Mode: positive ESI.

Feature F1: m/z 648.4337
- low abundance (<10%): 165.0908 [C10H13O2+],175.0969 [C8H15O4+],147.0822,447.3477,302.1565,59.0495 [C3H7O+],191.0916,135.0806,292.2397,59.0609,149.0962,104.0423,235.1208
- less abundant (10-30%): 71.0858 [C5H11+],89.0597 [C4H9O2+],180.1019 [C10H14NO2+],85.1013 [C6H13+],133.0862 [C6H13O3+],291.2311 [C19H31O2+],303.1694,131.0706 [C6H11O3+],121.0648 [C8H9O+],147.0672,57.0703 [C4H9+],247.2051 [C17H27O+]
- abundant (>30%): 103.0390 [C4H7O3+],87.0441 [C4H7O2+],301.1537
Interpretation: The ion is C33H62NO11+. Class: Phenol ethers. Retention 325 s.

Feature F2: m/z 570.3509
- low abundance (<10%): 185.0773,125.0001 [C2H6O4P+],570.3541 [C30H53NO7P+ (precursor)],60.0812 [C3H10N+],105.1115,81.0707,552.3563,95.0864
- less abundant (10-30%): 86.0964 [C5H12N+]
- abundant (>30%): 184.0735 [C5H15NO4P+],104.1070 [C5H14NO+]
Interpretation: Likely formula C30H52NO7P ([M+H]+, ion C30H53NO7P+). Class: Glycerophospholipids. Retention 311 s.

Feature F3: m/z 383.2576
- low abundance (<10%): 123.1169 [C9H15+],93.0699 [C7H9+],257.1170 [C16H17O3+],135.1170 [C10H15+],105.0699 [C8H9+],173.1328 [C13H17+],83.0856 [C6H11+],213.1636 [C16H21+],347.2359 [C25H31O+ loss of 2 H2O],67.0546 [C5H7+],365.2486 [C25H33O2+ loss of H2O]
- less abundant (10-30%): 81.0700 [C6H9+],95.0855 [C7H11+],109.1012 [C8H13+],159.1168 [C12H15+],69.0702 [C5H9+],197.0963 [C14H13O+],147.1169 [C11H15+],161.1325 [C12H17+],159.0805 [C11H11O+],172.0839,145.1014 [C11H13+],133.1013 [C10H13+],189.1640 [C14H21+],121.1012 [C9H13+],107.0855 [C8H11+],119.0856 [C9H11+]
- abundant (>30%): 171.0805 [C12H11O+]
Interpretation: The ion is best explained as C25H35O3+. Retention 315 s.

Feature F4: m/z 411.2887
- low abundance (<10%): 357.2797 [C24H37O2+ loss of C3H2O],84.0810,135.1169 [C10H15+],211.1481 [C16H19+]
- less abundant (10-30%): 393.2781 [C27H37O2+ loss of H2O],275.2000 [C18H27O2+],95.0854 [C7H11+],109.1012 [C8H13+],81.0700 [C6H9+],155.0858 [C12H11+],353.2542,183.1170 [C14H15+],145.1014 [C11H13+],159.1168 [C12H15+],267.1734 [C19H23O+],209.1326 [C16H17+],157.1011 [C12H13+],133.1014 [C10H13+],97.1011 [C7H13+],105.0711 [C8H9+],197.1329 [C15H17+],131.0857 [C10H11+],121.1011 [C9H13+],394.2812,107.0855 [C8H11+]
- abundant (>30%): 411.2892 [C27H39O3+ (precursor)],85.0284 [C4H5O2+],173.0961 [C12H13O+]
Interpretation: Precursor ion composition C27H39O3+; no structure assigned. Retention 312 s.

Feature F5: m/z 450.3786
- low abundance (<10%): 96.0889,93.0556 [C3H9O3+],151.1503,98.1054
- less abundant (10-30%): 249.2576,67.0545 [C5H7+],110.0811,267.2676,137.1328 [C10H17+],133.0862,103.0390 [C4H7O3+],447.3477,85.1012 [C6H13+],125.1326 [C9H17+],55.0546 [C4H7+]
- abundant (>30%): 95.0855 [C7H11+],97.1012 [C7H13+],109.1012 [C8H13+],75.0443 [C3H7O2+],81.0700 [C6H9+],83.0856 [C6H11+],111.1169 [C8H15+],89.0597,57.0339 [C3H5O+],57.0703 [C4H9+],123.1169 [C9H15+],69.0702 [C5H9+],71.0858 [C5H11+]
Interpretation: Likely formula C24H48O6 ([M+NH4]+, ion C24H52NO6+). Class: Fatty Acyls. Retention 331 s.

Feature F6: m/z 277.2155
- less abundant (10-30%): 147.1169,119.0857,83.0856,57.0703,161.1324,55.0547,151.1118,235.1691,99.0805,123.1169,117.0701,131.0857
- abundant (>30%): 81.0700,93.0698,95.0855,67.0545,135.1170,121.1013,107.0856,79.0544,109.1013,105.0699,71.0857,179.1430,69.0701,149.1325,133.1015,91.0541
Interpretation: No confident match or formula. Retention 319 s.

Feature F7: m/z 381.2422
- low abundance (<10%): 121.1027,107.0856 [C8H11+],209.0969 [C15H13O+],69.0702 [C5H9+],93.0709 [C7H9+],87.0441 [C4H7O2+],195.0838,119.0857 [C9H11+],67.0545 [C5H7+],133.1031,163.1506,283.1318 [C18H19O3+ loss of C7H14],198.1001,159.1188,147.1174 [C11H15+],135.1167 [C10H15+],145.1014 [C11H13+],297.1485 [C19H21O3+ loss of C6H12]
- less abundant (10-30%): 197.0963 [C14H13O+],381.2429 [C25H33O3+ (precursor)],126.0221,81.0699 [C6H9+],363.2320 [C25H31O2+ loss of H2O],241.1586 [C17H21O+],172.0862,109.1025 [C8H13+],95.0855 [C7H11+]
- abundant (>30%): 171.0804 [C12H11O+]
Interpretation: Tentative composition C25H33O3+. Retention 307 s.

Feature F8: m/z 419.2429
- low abundance (<10%): 81.0700 [C6H9+],231.1013 [C14H15O3+],109.1012 [C8H13+],123.1169 [C9H15+],107.0855 [C8H11+],237.1119 [C13H17O4+],151.1117 [C10H15O+],195.1017 [C11H15O3+],93.0698 [C7H9+],235.0962 [C13H15O4+],181.0860 [C10H13O3+],219.1015 [C13H15O3+],151.0754 [C9H11O2+],133.1014 [C10H13+],169.0861 [C9H13O3+],401.2319,263.1270,119.0857,121.1012,223.0961,69.0701,251.1271,135.1168,191.0703,245.1169
- less abundant (10-30%): 95.0855 [C7H11+],198.0844
- abundant (>30%): 197.0811 [C10H13O4+]
Interpretation: The ion is C24H35O6+. Class: Prenol lipids. Retention 322 s.

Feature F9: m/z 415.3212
- low abundance (<10%): 213.1639 [C16H21+],149.1325 [C11H17+],173.1325 [C13H17+],105.0699 [C8H9+],135.0806,93.0699 [C7H9+],97.1012,358.2824,215.1794 [C16H23+],175.1483 [C13H19+],201.1641 [C15H21+]
- less abundant (10-30%): 107.0856 [C8H11+],95.0855 [C7H11+],147.1169 [C11H15+],398.3141,159.1168 [C12H15+],85.0285,81.0700 [C6H9+],135.1170 [C10H15+],133.1014 [C10H13+],121.1012 [C9H13+],145.1012 [C11H13+],161.1324 [C12H17+],120.0890,109.1012 [C8H13+]
- abundant (>30%): 119.0857 [C9H11+],397.3105 [C27H41O2+ loss of H2O],357.2786 [C24H37O2+ loss of C3H6O]
Interpretation: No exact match. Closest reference: Methyl Deoxycholate, COC(=O)CCC(C)C1CCC2C3CCC4CC(O)CCC4(C)C3CC(O)C12C ([M+H-H2O]+ 389.3050), shifted by +26.0157 (+C2H2). That gives C27H43O3+. The scaffold is a hypothesis. Retention 302 s.

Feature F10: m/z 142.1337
- less abundant (10-30%): 83.0604 [C4H7N2+ loss of C3H9N],99.0917 [C5H11N2+ loss of C2H5N],90.9476,88.0393,86.0964 [C5H12N+ loss of C2H4N2],98.0722 [C4H8N3+ loss of C3H8],111.0916 [C6H11N2+ loss of CH5N],58.0656 [C3H8N+ loss of C4H8N2],98.0602,117.9799,60.0448
- abundant (>30%): 98.0964 [C6H12N+ loss of CH4N2],113.9638,100.0505,59.0608 [C2H7N2+ loss of C5H9N],84.0808 [C5H10N+ loss of C2H6N2],116.9719,118.9675,125.1075 [C7H13N2+ loss of NH3],131.9744,56.0500 [C3H6N+ loss of C4H10N2],101.0710,97.0760 [C5H9N2+ loss of C2H7N],100.0869 [C4H10N3+ loss of C3H6],72.0810 [C4H10N+ loss of C3H6N2],72.9373,142.1338 [C7H16N3+ (precursor)],70.0654 [C4H8N+ loss of C3H8N2]
Interpretation: The ion is C7H16N3+. Retention 401 s.

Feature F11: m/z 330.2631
- low abundance (<10%): 219.2107 [C16H27+],57.0703 [C4H9+],109.1013 [C8H13+],107.0855 [C8H11+],93.0698 [C7H9+],203.1073,67.0546 [C5H7+],79.0543 [C6H7+],71.0857 [C5H11+],149.1328 [C11H17+],123.1167 [C9H15+],237.2209 [C16H29O+ loss of C2H7NO3],131.0855,111.1167 [C8H15+],137.1327 [C10H17+],313.2574
- less abundant (10-30%): 240.2684,312.2523 [C18H34NO3+ loss of H2O],81.0700 [C6H9+],95.0855 [C7H11+],83.0856 [C6H11+],121.1013 [C9H13+],135.1170 [C10H15+],69.0702 [C5H9+],97.1012 [C7H13+],58.0656
- abundant (>30%): 76.0395 [C2H6NO2+],91.0542
Interpretation: [M+H]+ of C18H35NO4. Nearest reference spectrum 3-hydroxyhexadecanoyl glycine, CCCCCCCCCCCCCC(O)CC(=O)NCC(=O)O; the fit is partial, so an isomer is as likely. The spectrum does not place double bonds or branches. Belongs to Carboxylic acids and derivatives. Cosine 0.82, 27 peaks. Retention 320 s.

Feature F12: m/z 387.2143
- less abundant (10-30%): 189.0548 [C11H9O3+],369.2040 [C21H30NaO4+ loss of H2O],371.2571,147.1171 [C11H15+],135.1171 [C10H15+],173.0603 [C11H9O2+],133.1028,145.1015 [C11H13+],109.1014 [C8H13+],173.1350,161.1348,105.0711 [C8H9+],119.0857 [C9H11+],159.1189,253.1258,305.1899
- abundant (>30%): 149.0963 [C10H13O+],161.0597 [C10H9O2+],163.1481 [C12H19+],81.0700 [C6H9+],95.0855 [C7H11+],121.1013 [C9H13+],323.2000 [C20H28NaO2+ loss of CH2O2 + H2O],107.0855 [C8H11+],353.2477,351.1949,93.0698 [C7H9+],369.2780
Interpretation: The ion is C21H32NaO5+. This ion alone may not settle the call. Retention 298 s.

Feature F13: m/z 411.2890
- low abundance (<10%): 59.0608,161.1327 [C12H17+],163.1501
- less abundant (10-30%): 201.1639 [C15H21+],135.1169 [C10H15+],121.1012 [C9H13+],81.0700 [C6H9+],133.1013 [C10H13+],161.0960 [C11H13O+],107.0856 [C8H11+],109.1012 [C8H13+],277.2160 [C18H29O2+],97.1011 [C7H13+],175.1120 [C12H15O+],93.0699 [C7H9+],119.0856 [C9H11+],173.0960 [C12H13O+],69.0702 [C5H9+],276.2034,159.1166 [C12H15+],97.0647 [C6H9O+],147.1169 [C11H15+],105.0701 [C8H9+],150.0996
- abundant (>30%): 149.0961 [C10H13O+],411.2894 [C27H39O3+ (precursor)],275.1999 [C18H27O2+],95.0855 [C7H11+]
Interpretation: The ion is C27H39O3+. Retention 334 s.

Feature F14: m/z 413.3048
- low abundance (<10%): 278.2189,97.0647 [C6H9O+],173.0960 [C12H13O+],149.1324 [C11H17+],97.1011,119.0856 [C9H11+],93.0698,163.1116 [C11H15O+],149.0961 [C10H13O+],133.1012 [C10H13+],123.1168,396.2978,368.3027,195.1379 [C12H19O2+],161.1322 [C12H17+],147.0804 [C10H11O+]
- less abundant (10-30%): 135.1169 [C10H15+],95.0854 [C7H11+],161.0959 [C11H13O+],81.0699,367.2991,395.2943 [C27H39O2+ loss of H2O],121.1012 [C9H13+],107.0855 [C8H11+],109.1012,175.1117 [C12H15O+]
- abundant (>30%): 413.3049 [C27H41O3+ (precursor)],277.2154 [C18H29O2+]
Interpretation: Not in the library, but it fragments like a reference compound (CC(CCC(=O)O)C1CCC2C3=CC=C4CC(=O)CCC4(C)C3CCC21C) offset by +42.0470 = +C3H6. That gives C27H40O3 ([M+H]+). The link is tentative. Retention 337 s.

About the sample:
Source: Mus musculus
MS platform: Q-Exactive
Preparation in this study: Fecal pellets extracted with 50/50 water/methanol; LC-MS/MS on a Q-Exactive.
Treatment: intermittent hypoxia (IHH)
Medium: high-fat diet
Latitude and longitude as deposited: 32.84 N, 117.26 W
Cage: 10
Setting: In chamber
Material: feces
Extract: 50/50 water/methanol
Dose: 4 weeks
Time: collection 9
Genotype: LDLR knockout
Dataset: Mouse Fecal Metabolites
Keywords: Mouse, Fecal, Feces
